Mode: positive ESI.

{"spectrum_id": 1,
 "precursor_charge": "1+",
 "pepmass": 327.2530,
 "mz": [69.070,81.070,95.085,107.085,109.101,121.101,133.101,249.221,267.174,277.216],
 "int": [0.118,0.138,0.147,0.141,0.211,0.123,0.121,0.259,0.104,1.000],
 "assignment": ["C5H9+","C6H9+","C7H11+","C8H11+","C8H13+","C9H13+","C10H13+","C17H29O+","","C18H29O2+"]}
-> Composition C19H35O4+; not identified further. Estimated probability 1.00. Retention 10.6 min.

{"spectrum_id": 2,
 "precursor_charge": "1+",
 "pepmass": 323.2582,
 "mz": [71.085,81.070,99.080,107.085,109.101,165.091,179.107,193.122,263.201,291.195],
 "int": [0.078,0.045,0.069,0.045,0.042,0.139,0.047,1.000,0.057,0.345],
 "assignment": ["C5H11+","C6H9+","C6H11O+","C8H11+","C8H13+","C10H13O2+","C11H15O2+","C12H17O2+","C17H27O2+",""]}
-> Composition C20H35O3+; not identified further. Estimated probability 1.00. Retention 10.6 min.

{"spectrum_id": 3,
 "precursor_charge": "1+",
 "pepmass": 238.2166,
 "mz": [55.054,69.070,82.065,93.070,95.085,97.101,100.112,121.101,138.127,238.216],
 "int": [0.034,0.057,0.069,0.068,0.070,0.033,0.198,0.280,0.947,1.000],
 "assignment": ["","C5H9+","C5H8N+","C7H9+","C7H11+","","C6H14N+","C9H13+","C9H16N+","C15H28NO+ (precursor)"]}
-> Composition C15H28NO+; not identified further. Estimated probability 1.00. Retention 10.7 min.

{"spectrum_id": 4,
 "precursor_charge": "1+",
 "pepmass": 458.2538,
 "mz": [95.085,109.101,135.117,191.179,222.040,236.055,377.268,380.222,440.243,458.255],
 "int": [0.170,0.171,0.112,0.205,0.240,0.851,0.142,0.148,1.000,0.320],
 "assignment": ["C7H11+","C8H13+","C10H15+","C14H23+","C10H8NO5+","C11H10NO5+","","C24H30NO3+","C26H34NO5+","C26H36NO6+ (precursor)"]}
-> Composition C26H36NO6+; not identified further. Estimated probability 0.99. Retention 10.7 min.

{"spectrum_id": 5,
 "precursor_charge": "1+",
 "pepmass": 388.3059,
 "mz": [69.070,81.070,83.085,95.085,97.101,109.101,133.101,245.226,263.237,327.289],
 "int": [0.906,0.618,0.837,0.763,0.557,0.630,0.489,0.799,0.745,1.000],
 "assignment": ["C5H9+","C6H9+","C6H11+","C7H11+","C7H13+","C8H13+","C10H13+","C18H29+","C18H31O+","C20H39O3+"]}
-> Ion formula probably C21H42NO5+. Estimated probability 0.84. Retention 10.7 min.

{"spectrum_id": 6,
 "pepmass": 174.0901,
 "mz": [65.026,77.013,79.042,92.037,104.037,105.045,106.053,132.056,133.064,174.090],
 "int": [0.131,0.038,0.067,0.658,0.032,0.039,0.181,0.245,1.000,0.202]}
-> No annotation. Retention 10.7 min.

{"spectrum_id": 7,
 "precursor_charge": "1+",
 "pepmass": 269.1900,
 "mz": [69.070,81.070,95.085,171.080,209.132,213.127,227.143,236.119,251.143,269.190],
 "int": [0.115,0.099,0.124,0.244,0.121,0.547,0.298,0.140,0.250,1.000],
 "assignment": ["C5H9+","C6H9+","C7H11+","C12H11O+","C16H17+","C15H17O+","C16H19O+","","","C19H25O+ (precursor)"]}
-> Composition C19H25O+; not identified further. Estimated probability 1.00. Retention 10.7 min.

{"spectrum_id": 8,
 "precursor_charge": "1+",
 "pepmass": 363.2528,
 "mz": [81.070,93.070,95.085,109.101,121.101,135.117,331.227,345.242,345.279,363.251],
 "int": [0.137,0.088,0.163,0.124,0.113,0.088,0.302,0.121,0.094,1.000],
 "assignment": ["C6H9+","C7H9+","C7H11+","C8H13+","C9H13+","C10H15+","C21H31O3+","C22H33O3+","","C22H35O4+ (precursor)"]}
-> Composition C22H35O4+; not identified further. Estimated probability 1.00. Retention 10.7 min.

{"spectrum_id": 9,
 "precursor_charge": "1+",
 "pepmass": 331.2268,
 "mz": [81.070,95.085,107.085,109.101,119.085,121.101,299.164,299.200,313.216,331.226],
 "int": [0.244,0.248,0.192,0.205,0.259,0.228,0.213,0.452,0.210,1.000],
 "assignment": ["C6H9+","C7H11+","C8H11+","C8H13+","C9H11+","C9H13+","","C20H27O2+","C21H29O2+","C21H31O3+ (precursor)"]}
-> Composition C21H31O3+; not identified further. Estimated probability 0.99. May be an in-source fragment of scan 8. Retention 10.8 min.

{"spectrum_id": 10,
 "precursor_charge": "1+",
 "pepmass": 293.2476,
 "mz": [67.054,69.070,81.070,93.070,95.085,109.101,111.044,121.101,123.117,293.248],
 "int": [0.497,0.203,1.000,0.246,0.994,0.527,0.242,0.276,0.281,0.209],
 "assignment": ["C5H7+","C5H9+","C6H9+","C7H9+","C7H11+","C8H13+","C6H7O2+","C9H13+","C9H15+","C19H33O2+ (precursor)"]}
-> Composition C19H33O2+; not identified further. Likely class: Fatty Acyls. Estimated probability 1.00. Retention 10.8 min.

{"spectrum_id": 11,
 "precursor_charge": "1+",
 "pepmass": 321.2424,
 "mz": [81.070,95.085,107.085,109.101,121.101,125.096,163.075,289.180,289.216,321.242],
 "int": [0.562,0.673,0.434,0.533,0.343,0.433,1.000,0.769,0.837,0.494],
 "assignment": ["C6H9+","C7H11+","C8H11+","C8H13+","C9H13+","C8H13O+","C10H11O2+","","C19H29O2+","C20H33O3+ (precursor)"]}
-> Composition C20H33O3+; not identified further. Estimated probability 1.00. Retention 10.8 min.

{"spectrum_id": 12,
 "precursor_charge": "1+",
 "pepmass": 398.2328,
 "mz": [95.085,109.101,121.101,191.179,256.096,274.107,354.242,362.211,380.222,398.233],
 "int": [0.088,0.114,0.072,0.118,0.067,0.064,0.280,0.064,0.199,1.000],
 "assignment": ["C7H11+","C8H13+","C9H13+","C14H23+","C15H14NO3+","C15H16NO4+","C23H32NO2+","C24H28NO2+","C24H30NO3+","C24H32NO4+ (precursor)"]}
-> Composition C24H32NO4+; not identified further. Estimated probability 0.99. Retention 10.8 min.

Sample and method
Mass spectrometer: Orbitrap Fusion Lumos
Method: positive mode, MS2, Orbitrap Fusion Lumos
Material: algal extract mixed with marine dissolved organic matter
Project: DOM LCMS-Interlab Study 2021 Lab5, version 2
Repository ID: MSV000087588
